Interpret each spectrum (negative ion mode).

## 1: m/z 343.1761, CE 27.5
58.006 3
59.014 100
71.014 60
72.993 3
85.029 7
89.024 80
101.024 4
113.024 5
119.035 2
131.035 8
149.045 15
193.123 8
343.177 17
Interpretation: C17H27O7-; most likely C17H28O7 as [M-H]-. No structure assigned. (p = 0.86).

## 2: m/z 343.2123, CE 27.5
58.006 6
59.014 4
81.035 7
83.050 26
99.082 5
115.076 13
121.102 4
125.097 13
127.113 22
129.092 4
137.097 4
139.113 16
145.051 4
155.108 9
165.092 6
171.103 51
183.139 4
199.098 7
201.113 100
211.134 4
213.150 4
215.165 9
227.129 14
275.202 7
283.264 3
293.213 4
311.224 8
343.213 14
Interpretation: Ion formula C18H31O6-; adduct and structure open. (p = 0.99).

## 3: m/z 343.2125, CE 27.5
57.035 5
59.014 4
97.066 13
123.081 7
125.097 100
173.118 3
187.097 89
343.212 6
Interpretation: C18H31O6-; most likely C18H32O6 as [M-H]-. No structure assigned. (p = 0.99).

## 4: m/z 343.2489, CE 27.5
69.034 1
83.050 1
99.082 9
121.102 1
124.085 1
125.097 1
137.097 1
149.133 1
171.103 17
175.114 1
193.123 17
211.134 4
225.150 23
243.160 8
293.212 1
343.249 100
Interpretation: C19H35O5-; most likely C19H36O5 as [M-H]-. No structure assigned. Likely class: Fatty Acyls. (p = 0.99).
Possible structures for C19H36O5 [M-H]- (probability): 9,13-dihydroxy-12-methoxyoctadec-10-enoic acid, CCCCCC(O)C(C=CC(O)CCCCCCCC(=O)O)OC (0.30) | 9,13-dihydroxy-10-methoxyoctadec-11-enoic acid, CCCCCC(O)C=CC(OC)C(O)CCCCCCCC(=O)O (0.05) | 12,13-dihydroxy-11-methoxy-9-octadecenoic acid, CCCCCC(O)C(O)C(C=CCCCCCCCC(=O)O)OC (0.04) | none of these (0.61)

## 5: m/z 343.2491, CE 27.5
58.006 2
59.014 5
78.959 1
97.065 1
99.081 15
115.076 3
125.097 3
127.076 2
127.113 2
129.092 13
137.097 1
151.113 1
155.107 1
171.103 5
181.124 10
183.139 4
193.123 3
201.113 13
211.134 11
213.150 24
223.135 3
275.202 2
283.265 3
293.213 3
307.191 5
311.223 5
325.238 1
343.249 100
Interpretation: C19H35O5-; most likely C19H36O5 as [M-H]-. No structure assigned. (p = 0.96).
Possible structures for C19H36O5 [M-H]- (probability): 12,13-dihydroxy-11-methoxy-9-octadecenoic acid, CCCCCC(O)C(O)C(C=CCCCCCCCC(=O)O)OC (0.21) | none of these (0.79)

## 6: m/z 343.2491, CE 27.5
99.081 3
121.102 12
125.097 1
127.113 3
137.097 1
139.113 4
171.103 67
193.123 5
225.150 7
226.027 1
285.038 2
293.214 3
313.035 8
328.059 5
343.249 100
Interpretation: C19H35O5-; most likely C19H36O5 as [M-H]-. No structure assigned. (p = 0.95).
Possible structures for C19H36O5 [M-H]- (probability): 9,13-dihydroxy-10-methoxyoctadec-11-enoic acid, CCCCCC(O)C=CC(OC)C(O)CCCCCCCC(=O)O (0.30) | 9,12-dihydroxy-13-methoxyoctadec-10-enoic acid, CCCCCC(OC)C(O)C=CC(O)CCCCCCCC(=O)O (0.06) | 9,13-dihydroxy-12-methoxyoctadec-10-enoic acid, CCCCCC(O)C(C=CC(O)CCCCCCCC(=O)O)OC (0.05) | none of these (0.59)

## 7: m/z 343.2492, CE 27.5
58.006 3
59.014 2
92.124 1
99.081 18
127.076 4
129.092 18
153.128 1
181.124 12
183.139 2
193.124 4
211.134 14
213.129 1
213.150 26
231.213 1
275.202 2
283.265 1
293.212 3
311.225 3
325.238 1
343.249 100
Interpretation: Ion formula C19H35O5-; adduct and structure open. Likely class: Fatty Acyls. (p = 1.00).

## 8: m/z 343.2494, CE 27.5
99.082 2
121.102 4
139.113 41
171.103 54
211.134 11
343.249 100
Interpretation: C19H35O5-; most likely C19H36O5 as [M-H]-. No structure assigned. Likely class: Fatty Acyls. (p = 0.95).
Possible structures for C19H36O5 [M-H]- (probability): 9,13-dihydroxy-10-methoxyoctadec-11-enoic acid, CCCCCC(O)C=CC(OC)C(O)CCCCCCCC(=O)O (0.30) | 9,12-dihydroxy-13-methoxyoctadec-10-enoic acid, CCCCCC(OC)C(O)C=CC(O)CCCCCCCC(=O)O (0.06) | 9,13-dihydroxy-12-methoxyoctadec-10-enoic acid, CCCCCC(O)C(C=CC(O)CCCCCCCC(=O)O)OC (0.05) | none of these (0.59)

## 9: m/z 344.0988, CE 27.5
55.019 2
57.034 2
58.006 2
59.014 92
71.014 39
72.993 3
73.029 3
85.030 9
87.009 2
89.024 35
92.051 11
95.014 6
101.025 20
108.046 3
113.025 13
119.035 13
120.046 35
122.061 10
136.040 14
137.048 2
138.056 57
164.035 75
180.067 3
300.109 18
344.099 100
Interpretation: C14H18NO9-; most likely C14H19NO9 as [M-H]-. No structure assigned. (p = 1.00).
Possible structures for C14H19NO9 [M-H]- (probability): Cc1ncc(COC2OC(CO)C(O)C(O)C2O)c(C(=O)O)c1O (in silico) (0.12) | none of these (0.88)

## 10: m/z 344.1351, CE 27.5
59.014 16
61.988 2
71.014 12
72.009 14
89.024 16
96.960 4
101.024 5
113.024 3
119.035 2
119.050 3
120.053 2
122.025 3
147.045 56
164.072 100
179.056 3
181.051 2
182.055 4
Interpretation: Ion formula C15H22NO8-; adduct and structure open. (p = 0.97).

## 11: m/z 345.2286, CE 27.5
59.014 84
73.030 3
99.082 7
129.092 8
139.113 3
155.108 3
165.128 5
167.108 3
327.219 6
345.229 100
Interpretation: C18H33O6-; most likely C18H34O6 as [M-H]-. No structure assigned. (p = 0.97).

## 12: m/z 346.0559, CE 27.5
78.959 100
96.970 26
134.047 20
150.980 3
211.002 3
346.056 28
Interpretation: Neutral formula C10H14N5O7P ([M-H]-); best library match adenosine 5'-monophosphate, SMILES Nc1ncnc2c1ncn2C1OC(COP(=O)(O)O)C(O)C1O. The isomer 3'-AMP (Nc1ncnc2c1ncn2C1OC(CO)C(OP(=O)(O)O)C1O) fits about as well. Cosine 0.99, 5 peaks.

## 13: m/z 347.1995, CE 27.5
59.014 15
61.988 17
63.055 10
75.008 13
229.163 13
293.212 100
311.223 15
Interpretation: Ion formula C18H32ClO4-; adduct and structure open. (p = 0.97).

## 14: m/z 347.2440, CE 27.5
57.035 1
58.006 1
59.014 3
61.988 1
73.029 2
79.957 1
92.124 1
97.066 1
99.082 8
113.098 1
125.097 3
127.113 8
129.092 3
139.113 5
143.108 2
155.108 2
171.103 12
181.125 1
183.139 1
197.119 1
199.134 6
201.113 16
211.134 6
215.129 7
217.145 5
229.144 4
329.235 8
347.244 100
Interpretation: C18H35O6-; most likely C18H36O6 as [M-H]-. No structure assigned. (p = 0.99).
Possible structures for C18H36O6 [M-H]- (probability): 9,10,12,13-Tetrahydroxyoctadecanoic acid, CCCCCC(O)C(O)CC(O)C(O)CCCCCCCC(=O)O (0.50) | none of these (0.50)

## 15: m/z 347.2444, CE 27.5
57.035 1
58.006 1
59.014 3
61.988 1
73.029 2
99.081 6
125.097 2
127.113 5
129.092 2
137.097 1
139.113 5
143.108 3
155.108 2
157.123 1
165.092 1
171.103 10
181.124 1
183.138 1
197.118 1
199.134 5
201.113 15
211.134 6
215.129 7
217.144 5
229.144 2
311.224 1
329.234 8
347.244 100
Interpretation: C18H35O6-; most likely C18H36O6 as [M-H]-. No structure assigned. (p = 1.00).
Possible structures for C18H36O6 [M-H]- (probability): 9,10,12,13-Tetrahydroxyoctadecanoic acid, CCCCCC(O)C(O)CC(O)C(O)CCCCCCCC(=O)O (0.50) | none of these (0.50)

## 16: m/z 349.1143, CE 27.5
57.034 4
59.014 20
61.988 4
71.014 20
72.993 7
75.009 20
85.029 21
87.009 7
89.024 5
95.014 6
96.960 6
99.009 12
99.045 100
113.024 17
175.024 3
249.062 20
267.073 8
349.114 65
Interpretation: Ion formula C14H21O10-; adduct and structure open. (p = 1.00).

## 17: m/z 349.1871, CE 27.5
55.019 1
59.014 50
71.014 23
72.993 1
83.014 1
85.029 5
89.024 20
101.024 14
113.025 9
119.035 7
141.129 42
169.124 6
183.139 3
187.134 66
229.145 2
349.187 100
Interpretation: C16H29O8-; most likely C16H30O8 as [M-H]-. No structure assigned. (p = 0.99).
Possible structures for C16H30O8 [M-H]- (probability): CCCCCCCCC(OC1OC(CO)C(O)C(O)C1O)C(=O)O (in silico) (0.16) | none of these (0.84)

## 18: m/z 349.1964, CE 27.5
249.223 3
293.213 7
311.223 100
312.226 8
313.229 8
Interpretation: Unassigned.

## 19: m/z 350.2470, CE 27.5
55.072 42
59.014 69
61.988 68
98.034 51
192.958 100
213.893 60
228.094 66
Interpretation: Not annotated.

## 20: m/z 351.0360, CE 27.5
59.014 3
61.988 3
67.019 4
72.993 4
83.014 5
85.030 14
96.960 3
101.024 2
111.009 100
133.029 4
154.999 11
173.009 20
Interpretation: C15H11O10-; most likely C15H12O10 as [M-H]-. No structure assigned. (p = 0.99).

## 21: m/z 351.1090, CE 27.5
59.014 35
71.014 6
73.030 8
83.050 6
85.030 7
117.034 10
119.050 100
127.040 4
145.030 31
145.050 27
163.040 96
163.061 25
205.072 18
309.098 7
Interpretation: C17H19O8-; most likely C17H20O8 as [M-H]-. No structure assigned. (p = 0.87).

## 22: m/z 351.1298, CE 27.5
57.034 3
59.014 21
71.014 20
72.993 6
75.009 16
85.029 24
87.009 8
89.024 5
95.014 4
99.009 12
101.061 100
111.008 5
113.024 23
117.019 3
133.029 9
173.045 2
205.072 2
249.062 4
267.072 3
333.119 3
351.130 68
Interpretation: C14H23O10-; most likely C14H24O10 as [M-H]-. No structure assigned. (p = 0.99).

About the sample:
Species named by the depositors: Zea mays
Mass spectrometer: Q Exactive
Dataset: Reference metabolome of Zea mays, several tissues, redundant spectra removed
